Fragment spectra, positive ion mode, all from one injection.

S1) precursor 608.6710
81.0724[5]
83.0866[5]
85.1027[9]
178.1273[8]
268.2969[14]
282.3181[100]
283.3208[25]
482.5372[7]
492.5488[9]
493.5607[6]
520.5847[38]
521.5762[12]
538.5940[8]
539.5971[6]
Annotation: Ion formula C41H86NO+; adduct and structure open. Retention 7.9 min.
Assigned peaks: 538.5940 C36H76NO+ (C5H10 lost); 520.5847 C36H74N+ (C5H12O lost); 492.5488 C34H70N+ (C7H16O lost); 282.3181 C19H40N+; 85.1027 C6H13+; 83.0866 C6H11+

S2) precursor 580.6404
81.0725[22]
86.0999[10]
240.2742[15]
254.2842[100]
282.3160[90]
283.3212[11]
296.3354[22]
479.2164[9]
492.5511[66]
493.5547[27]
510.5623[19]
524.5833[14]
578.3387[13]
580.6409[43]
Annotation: Ion formula C39H82NO+; adduct and structure open. Retention 7.7 min.
Assigned peaks: 580.6409 C39H82NO+ precursor; 524.5833 C35H74NO+ (C4H8 lost); 510.5623 C34H72NO+ (C5H10 lost); 492.5511 C34H70N+ (C5H12O lost); 282.3160 C19H40N+; 254.2842 C17H36N+

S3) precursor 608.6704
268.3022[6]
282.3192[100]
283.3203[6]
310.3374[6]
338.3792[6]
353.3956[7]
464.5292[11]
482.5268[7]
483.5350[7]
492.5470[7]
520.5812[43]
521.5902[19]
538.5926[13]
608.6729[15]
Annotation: Ion formula C41H86NO+; adduct and structure open. Retention 7.9 min.
Assigned peaks: 608.6729 C41H86NO+ precursor; 538.5926 C36H76NO+ (C5H10 lost); 520.5812 C36H74N+ (C5H12O lost); 492.5470 C34H70N+ (C7H16O lost); 482.5268 C32H68NO+ (C9H18 lost); 338.3792 C23H48N+; 282.3192 C19H40N+; 268.3022 C18H38N+

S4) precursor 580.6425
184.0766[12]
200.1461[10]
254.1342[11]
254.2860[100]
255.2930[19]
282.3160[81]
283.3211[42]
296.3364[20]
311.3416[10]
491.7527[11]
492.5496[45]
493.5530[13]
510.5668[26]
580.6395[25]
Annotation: Ion formula C39H82NO+; adduct and structure open. Retention 7.7 min.
Assigned peaks: 580.6395 C39H82NO+ precursor; 510.5668 C34H72NO+ (C5H10 lost); 492.5496 C34H70N+ (C5H12O lost); 282.3160 C19H40N+; 254.2860 C17H36N+

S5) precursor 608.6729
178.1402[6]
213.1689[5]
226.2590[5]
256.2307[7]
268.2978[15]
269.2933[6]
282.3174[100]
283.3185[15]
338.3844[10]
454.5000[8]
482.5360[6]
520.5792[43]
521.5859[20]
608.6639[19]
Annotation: Ion formula C41H86NO+; adduct and structure open. Retention 8.4 min.
Assigned peaks: 520.5792 C36H74N+ (C5H12O lost); 482.5360 C32H68NO+ (C9H18 lost); 454.5000 C30H64NO+ (C11H22 lost); 282.3174 C19H40N+; 268.2978 C18H38N+

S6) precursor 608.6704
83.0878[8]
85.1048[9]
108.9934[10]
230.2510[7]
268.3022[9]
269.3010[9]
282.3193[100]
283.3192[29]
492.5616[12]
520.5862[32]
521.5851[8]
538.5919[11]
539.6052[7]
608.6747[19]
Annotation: Ion formula C41H86NO+; adduct and structure open. Retention 7.4 min.
Assigned peaks: 608.6747 C41H86NO+ precursor; 538.5919 C36H76NO+ (C5H10 lost); 520.5862 C36H74N+ (C5H12O lost); 282.3193 C19H40N+; 268.3022 C18H38N+; 230.2510 C14H32NO+

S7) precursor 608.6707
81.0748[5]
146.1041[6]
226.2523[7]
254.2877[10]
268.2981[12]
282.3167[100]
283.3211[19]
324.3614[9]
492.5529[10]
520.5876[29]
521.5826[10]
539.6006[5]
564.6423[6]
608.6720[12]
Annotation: Ion formula C41H86NO+; adduct and structure open. Retention 7.9 min.
Assigned peaks: 608.6720 C41H86NO+ precursor; 564.6423 C39H82N+ (C2H4O lost); 520.5876 C36H74N+ (C5H12O lost); 492.5529 C34H70N+ (C7H16O lost); 324.3614 C22H46N+; 282.3167 C19H40N+; 268.2981 C18H38N+; 254.2877 C17H36N+; 226.2523 C15H32N+

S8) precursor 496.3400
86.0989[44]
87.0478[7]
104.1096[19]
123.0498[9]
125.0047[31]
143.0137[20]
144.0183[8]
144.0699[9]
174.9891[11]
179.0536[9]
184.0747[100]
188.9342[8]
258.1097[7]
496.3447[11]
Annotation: Ion formula C24H51NO7P+; adduct and structure open. Retention 3.0 min.
Assigned peaks: 496.3447 C24H51NO7P+ precursor; 258.1097 C8H21NO6P+

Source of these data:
The study covers: Mus musculus, Leishmania major
Acquired on: maXis
Data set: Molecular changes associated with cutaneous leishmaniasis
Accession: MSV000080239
